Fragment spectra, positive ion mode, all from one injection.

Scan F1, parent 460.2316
119.0857	0.62 C9H11+
135.0802	0.23 C9H11O+
147.0656	0.03
281.1390	0.13 C15H21O5+
415.2099	1.00 C24H31O6+ loss of CH3NO
443.2053	0.27 C25H31O7+ loss of NH3
ID: Likely formula C25H30O7 ([M+NH4]+, ion C25H34NO7+). Confidence 0.94. RT 0.8 min.

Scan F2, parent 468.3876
89.0606	0.09
133.0854	0.14
177.1114	0.09
195.1221	0.02
239.1483	0.03 C10H23O6+
283.1747	0.73 C12H27O7+
451.3608	0.34 C24H51O7+ loss of NH3
468.3889	1.00 precursor
ID: Likely formula C24H50O7 ([M+NH4]+, ion C24H54NO7+). Confidence 0.98. RT 1.7 min.
Chance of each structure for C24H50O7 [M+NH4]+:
- Hexaethylene glycol monododecyl ether, CCCCCCCCCCCCOCCOCCOCCOCCOCCOCCO (0.45)
- CCCCCCCCCCC(C)OCCOCCOCCOCCOCCOCCO (in silico) (0.04)
- CCCCCCCC(CCCC)OCCOCCOCCOCCOCCOCCO (0.03)
- other (0.48)

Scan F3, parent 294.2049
151.0982	0.04
161.0949	0.39
165.0544	0.13 C9H9O3+
175.1109	0.06 C12H15O+
179.1057	0.11 C11H15O2+
203.1057	0.31
221.1168	1.00 C13H17O3+ loss of C4H11N
277.1791	0.22 C17H25O3+ loss of NH3
277.2380	0.11
294.2067	0.45 precursor
ID: The ion is C17H28NO3+. Confidence 1.00. RT 1.0 min.

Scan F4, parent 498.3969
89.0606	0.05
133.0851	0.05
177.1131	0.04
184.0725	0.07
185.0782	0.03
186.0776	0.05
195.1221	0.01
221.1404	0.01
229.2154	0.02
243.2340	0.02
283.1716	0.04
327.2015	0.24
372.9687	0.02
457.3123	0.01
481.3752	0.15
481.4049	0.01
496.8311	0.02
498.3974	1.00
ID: Not annotated. RT 1.4 min.

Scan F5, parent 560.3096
91.0570	0.01
104.1056	0.03
133.0831	0.01
175.0976	0.01
281.1638	0.01
305.2446	0.01
339.2967	0.01
359.2040	0.01
403.2339	0.01
501.2372	0.13 C23H43KO7P+ loss of C3H9N
543.3452	0.01
543.3909	0.03
560.3092	1.00 precursor
ID: Lipid LPC 18:1 (C26H52NO7P, [M+K]+); chains and positions are not fixed. This ion alone may not settle the call. Confidence 0.91. RT 1.8 min.

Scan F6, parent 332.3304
91.0546	0.16 C7H7+
115.0542	0.08
117.0697	0.83 C9H9+
195.1145	0.04
240.2687	0.10 C16H34N+ loss of C7H8
315.1734	0.82
332.3302	1.00 precursor
ID: [M]+ of C23H42N: Benzyl-dimethyl-tetradecylammonium, CCCCCCCCCCCCCC[N+](C)(C)Cc1ccccc1, or an isomer much like it. Confidence 0.91. RT 1.6 min.
Chance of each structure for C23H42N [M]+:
- Benzyl-dimethyl-tetradecylammonium, CCCCCCCCCCCCCC[N+](C)(C)Cc1ccccc1 (0.91)
- other (0.09)

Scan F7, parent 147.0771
56.0515	0.11
84.0453	0.88 C4H6NO+ loss of CH5NO2
130.0489	1.00 C5H8NO3+ loss of NH3
147.0761	0.47 precursor
ID: Glutamine, NC(=O)CCC(N)C(=O)O; C5H10N2O3, [M+H]+. No standard was run. Confidence 0.91. RT 0.4 min.
Chance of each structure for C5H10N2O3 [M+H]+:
- Glutamine, NC(=O)CCC(N)C(=O)O (0.91)
- other (0.09)

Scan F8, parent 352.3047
74.0975	0.03
89.0607	0.08
133.0857	0.09
177.1118	0.03
195.1221	0.45 C8H19O5+
335.2782	1.00 C18H39O5+ loss of NH3
352.3052	0.37 precursor
ID: Likely formula C18H38O5 ([M+NH4]+, ion C18H42NO5+). Confidence 0.92. RT 1.1 min.
Chance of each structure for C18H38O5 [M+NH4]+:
- 2-[2-[2-(2-decoxyethoxy)ethoxy]ethoxy]ethanol, CCCCCCCCCCOCCOCCOCCOCCO (0.49)
- 2-[2-[2-[2-(8-methylnonoxy)ethoxy]ethoxy]ethoxy]ethanol, CC(C)CCCCCCCOCCOCCOCCOCCO (0.04)
- other (0.47)

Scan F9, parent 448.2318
133.0642	0.80 C9H9O+
151.0741	0.04
279.1207	0.21
297.1327	1.00 C15H21O6+
431.2065	0.57 C24H31O7+ loss of NH3
448.2328	0.17 precursor
ID: Likely formula C24H30O7 ([M+NH4]+, ion C24H34NO7+). Confidence 0.97. RT 0.6 min.

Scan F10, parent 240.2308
55.0575	0.02
83.0863	0.03 C6H11+
85.0411	0.03
88.0757	0.02 C4H10NO+
98.9762	0.03
102.0938	0.02
127.0883	0.10
149.0267	0.03
158.0131	0.04
158.1539	0.46 C9H20NO+ loss of C6H10
165.1172	0.01
180.9795	0.05
240.2311	1.00 precursor
ID: Likely formula C15H29NO ([M+H]+, ion C15H30NO+). Confidence 0.96. RT 1.3 min.
Chance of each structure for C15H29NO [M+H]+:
- N-cyclohexylnonanamide, CCCCCCCCC(=O)NC1CCCCC1 (in silico) (0.20)
- other (0.80)

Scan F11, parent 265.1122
81.0463	0.07
112.8951	0.03
114.8933	0.06
122.0706	1.00 C6H8N3+
144.0469	0.43 C6H10NOS+
166.9492	0.52
207.0138	0.05
265.1111	0.52 precursor
ID: The ion is C12H17N4OS+. Confidence 1.00. RT 0.4 min.

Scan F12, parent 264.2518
57.0723	0.06
71.0862	0.08 C5H11+
85.1023	0.08
89.0607	0.23
107.0705	0.47 C4H11O3+
141.1632	0.03
247.2265	1.00 C14H31O3+ loss of NH3
264.2515	0.26 precursor
ID: Likely formula C14H30O3 ([M+NH4]+, ion C14H34NO3+). Confidence 0.93. RT 1.3 min.
Chance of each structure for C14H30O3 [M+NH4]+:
- 2-(2-decoxyethoxy)ethanol, CCCCCCCCCCOCCOCCO (0.42)
- 2-[2-(8-methylnonoxy)ethoxy]ethanol, CC(C)CCCCCCCOCCOCCO (0.05)
- 2-[2-(3-methylnonoxy)ethoxy]ethanol, CCCCCCC(C)CCOCCOCCO (0.04)
- 2-[2-(7-methylnonoxy)ethoxy]ethanol, CCC(C)CCCCCCOCCOCCO (0.03)
- other (0.46)

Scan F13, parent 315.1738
91.0541	0.16 C7H7+
115.0544	0.09 C9H7+
117.0694	1.00 C9H9+
195.1151	0.05
315.1731	0.56 precursor
ID: Tentative composition C23H23O+. Confidence 0.78. RT 1.5 min.

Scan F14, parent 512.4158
89.0601	0.05 C4H9O2+
133.0854	0.11 C6H13O3+
177.1106	0.05
221.1371	0.02
283.1717	0.02
327.2004	0.46 C14H31O8+
495.3860	0.15 C26H55O8+ loss of NH3
512.4128	1.00 precursor
ID: Likely formula C26H54O8 ([M+NH4]+, ion C26H58NO8+). Confidence 0.97. RT 1.6 min.
Chance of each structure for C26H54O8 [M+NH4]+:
- Dodecylheptaglycol, CCCCCCCCCCCCOCCOCCOCCOCCOCCOCCOCCO (0.18)
- CCCCCCCCCCC(C)OCCOCCOCCOCCOCCOCCOCCO (in silico) (0.07)
- CCCCCCCC(CCCC)OCCOCCOCCOCCOCCOCCOCCO (0.06)
- other (0.69)

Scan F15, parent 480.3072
265.2528	0.02 C18H33O+
308.2927	0.05
339.2883	0.39 C21H39O3+
419.2532	0.04 C21H40O6P+ loss of C2H7NO
439.3007	0.01
439.3250	0.03
462.2956	0.15 C23H45NO6P+ loss of H2O
480.3047	1.00 precursor
ID: LPE 18:1, C23H46NO7P, [M+H]+; lysophosphatidylethanolamine by its class-specific fragments. Double-bond position and branching are not determined. RT 2.0 min.

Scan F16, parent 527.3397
122.0706	0.21 C6H8N3+
126.0397	0.01
131.1068	0.01 C7H15O2+
229.2142	0.01
230.2260	0.01
259.2172	0.01
342.3052	0.03
406.2756	0.25
510.4106	0.07
527.3430	1.00 precursor
ID: Likely formula C30H47N4O2S ([M]+, ion C30H47N4O2S+). Confidence 0.92. RT 1.7 min.
Chance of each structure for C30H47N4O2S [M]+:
- CCCCCC=CCC=CCCCCCCCC(=O)OCCc1sc[n+](Cc2cnc(C)nc2N)c1C (in silico) (0.13)
- CCCCCC=CCC=CCCCCCCCC(=O)Nc1nc(C)ncc1C[n+]1csc(CCO)c1C (in silico) (0.06)
- other (0.81)

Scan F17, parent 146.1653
58.0656	0.08 C3H8N+ loss of C4H12N2
72.0801	1.00 C4H10N+ loss of C3H10N2
75.0904	0.06
84.0796	0.20
112.1091	0.36
129.1345	0.28
ID: [M+H]+, C7H19N3, C(CN)CNCCCCN, spermidine [level 2]. RT 0.1 min.

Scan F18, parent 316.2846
81.0717	0.04
189.1658	0.03
235.2425	0.04
245.2249	0.10 C18H29+ loss of H9NO3
253.2524	0.06 C17H33O+ loss of CH5NO2
263.2387	0.14
281.2469	1.00 C18H33O2+ loss of H2O + NH3
299.2570	0.46 C18H35O3+ loss of NH3
316.2840	0.16 precursor
ID: Likely formula C18H34O3 ([M+NH4]+, ion C18H38NO3+). Confidence 0.98. RT 1.1 min.
Chance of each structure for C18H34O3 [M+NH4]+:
- 10-Oxooctadecanoic acid, CCCCCCCCC(=O)CCCCCCCCC(=O)O (0.19)
- FA 18:1+1O, CCCCCCCCC1OC1CCCCCCCC(=O)O (0.13)
- 9-Oxooctadecanoic acid, CCCCCCCCCC(=O)CCCCCCCC(=O)O (0.10)
- 8-oxo-octadecanoic acid, CCCCCCCCCCC(=O)CCCCCCC(=O)O (0.03)
- 12-Oxooctadecanoic acid, CCCCCCC(=O)CCCCCCCCCCC(=O)O (0.03)
- other (0.52)

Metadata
Source: Homo sapiens
This injection: genotype: scrambled control; dose: 200 uM; strain: HuH-7_Lok; treatment: BSA-oleic acid; medium: delipidated serum DMEM; time: 24 hours; material: cells; method: positive mode QTOF
Project: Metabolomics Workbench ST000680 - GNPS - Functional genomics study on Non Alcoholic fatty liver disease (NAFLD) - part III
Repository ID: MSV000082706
